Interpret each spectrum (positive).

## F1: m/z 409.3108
151.076 <100.0>[C9H11O2+] 81.070 <53.6>[C6H9+] 123.117 <37.0>[C9H15+] 409.312 <31.4>[precursor] 109.101 <31.0>[C8H13+] 69.070 <29.1>[C5H9+] 203.179 <22.3>[C15H23+] 191.107 <21.2>[C12H15O2+] 147.117 <20.4>[C11H15+] 95.086 <20.4>[C7H11+] 119.086 <17.8>[C9H11+] 121.101 <14.2> 268.182 <13.9>[C19H24O+•] 93.070 <13.1>[C7H9+] 161.133 <11.5>[C12H17+] 107.086 <11.3>[C8H11+] 135.117 <11.2>[C10H15+] 105.070 <11.2>[C8H9+] 89.060 <11.1> 269.190 <9.4>[C19H25O+] 83.086 <9.3>[C6H11+] 152.079 <8.7> 85.065 <8.4>[C5H9O+] 57.070 <7.9>[C4H9+] 165.091 <7.5>[C10H13O2+] 133.101 <7.3>[C10H13+] 205.123 <7.1>[C13H17O2+] 55.055 <6.4>[C4H7+]
Interpretation: Best ion formula, uncertain: C28H41O2+. Observed at 377 s.

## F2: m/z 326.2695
62.061 <100.0>[C2H8NO+] 95.086 <97.2>[C7H11+] 109.101 <80.8>[C8H13+] 69.070 <79.3>[C5H9+] 135.117 <77.6>[C10H15+] 81.070 <71.4>[C6H9+] 121.101 <66.7> 93.070 <59.3>[C7H9+] 107.086 <53.7>[C8H11+] 83.086 <53.5>[C6H11+] 277.216 <48.8>[C18H29O2+ (CH7NO lost)] 149.133 <47.7>[C11H17+] 67.055 <45.2>[C5H7+] 133.101 <39.0>[C10H13+] 147.117 <38.1>[C11H15+] 123.117 <37.5>[C9H15+] 97.101 <34.1>[C7H13+] 79.054 <33.1>[C6H7+] 55.055 <32.5>[C4H7+] 151.148 <30.1>[C11H19+] 311.295 <29.9> 119.086 <27.9>[C9H11+] 97.065 <27.3>[C6H9O+] 137.133 <25.8>[C10H17+] 91.054 <25.5>[C7H7+] 105.070 <24.8>[C8H9+] 161.132 <22.6>[C12H17+] 125.096 <21.0>[C8H13O+]
Interpretation: The ion is C19H36NO3+. Observed at 378 s.

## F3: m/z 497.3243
155.011 <100.0>[C3H8O5P+] 98.984 <45.5>[H4O4P+] 173.021 <13.8>[C3H10O6P+] 229.047 <10.6>[C6H14O7P+] 97.101 <7.3>[C7H13+] 57.070 <5.7>[C4H9+] 83.086 <5.6>[C6H11+] 104.107 <5.5> 69.070 <5.3>[C5H9+] 71.086 <5.1>[C5H11+] 89.060 <4.9>[C4H9O2+] 184.073 <4.9> 57.034 <4.3>[C3H5O+] 156.014 <4.1>
Interpretation: [M+H]+ of LPG O-18:1, C24H49O8P. Observed at 379 s.

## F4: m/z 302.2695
235.206 <100.0>[C16H27O+ (CH9NO2 lost)] 95.086 <73.0>[C7H11+] 217.196 <73.0>[C16H25+ (CH11NO3 lost)] 81.070 <54.7>[C6H9+] 109.101 <53.9>[C8H13+] 253.217 <42.5>[C16H29O2+ (CH7NO lost)] 207.211 <39.2>[C15H27+ (C2H9NO3 lost)] 90.977 <36.0> 123.117 <31.6>[C9H15+] 271.227 <30.6>[C16H31O3+ (CH5N lost)] 69.070 <25.3>[C5H9+] 67.055 <24.2>[C5H7+] 236.210 <22.1> 137.133 <21.4>[C10H17+] 121.101 <20.8> 111.117 <20.7>[C8H15+] 83.086 <19.3>[C6H11+] 97.101 <19.1>[C7H13+] 135.117 <16.8>[C10H15+] 218.199 <16.7> 147.117 <13.0>[C11H15+] 180.102 <12.7> 151.148 <12.3>[C11H19+] 133.101 <11.7>[C10H13+] 125.133 <10.2>[C9H17+] 57.070 <9.6>[C4H9+] 161.133 <9.6>[C12H17+] 91.054 <8.4>[C7H7+]
Interpretation: Ion C17H36NO3+, likely [M+NH4]+ of C17H32O3; structure open. Observed at 379 s.

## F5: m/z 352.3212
352.321 <100.0>[precursor] 62.061 <29.5>[C2H8NO+] 95.086 <22.9>[C7H11+] 109.102 <19.9>[C8H13+] 334.310 <19.7>[C22H40NO+ (H2O lost)] 151.097 <18.8> 90.977 <17.9> 81.070 <17.2>[C6H9+] 80.948 <15.1> 67.055 <15.1>[C5H7+] 89.060 <13.5> 69.070 <9.4>[C5H9+] 151.076 <9.0>[C9H11O2+] 121.101 <8.2> 57.070 <8.0>[C4H9+] 138.092 <7.9>[C8H12NO+] 97.101 <7.9>[C7H13+] 123.081 <7.8>[C8H11O+] 148.994 <7.8> 83.086 <7.7>[C6H11+] 335.314 <6.6> 335.295 <6.5>[C22H39O2+ (NH3 lost)] 60.045 <5.5>[C2H6NO+] 90.063 <5.3> 123.117 <5.0>[C9H15+] 306.317 <4.8>[C21H40N+ (CH2O2 lost)] 147.117 <4.8>[C11H15+] 158.964 <4.7>
Interpretation: NAE 20:2, C22H41NO2, [M+H]+; N-acylethanolamine by its class-specific fragments. Double-bond position and branching are not determined. Observed at 380 s.

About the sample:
Source: Mus musculus
Mass spectrometer: Q Exactive
Study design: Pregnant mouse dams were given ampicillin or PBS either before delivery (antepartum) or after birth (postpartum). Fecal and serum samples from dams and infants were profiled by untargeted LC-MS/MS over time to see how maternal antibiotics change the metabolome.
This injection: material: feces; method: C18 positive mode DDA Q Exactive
Data set: Maternal Infant Mouse Antibiotics
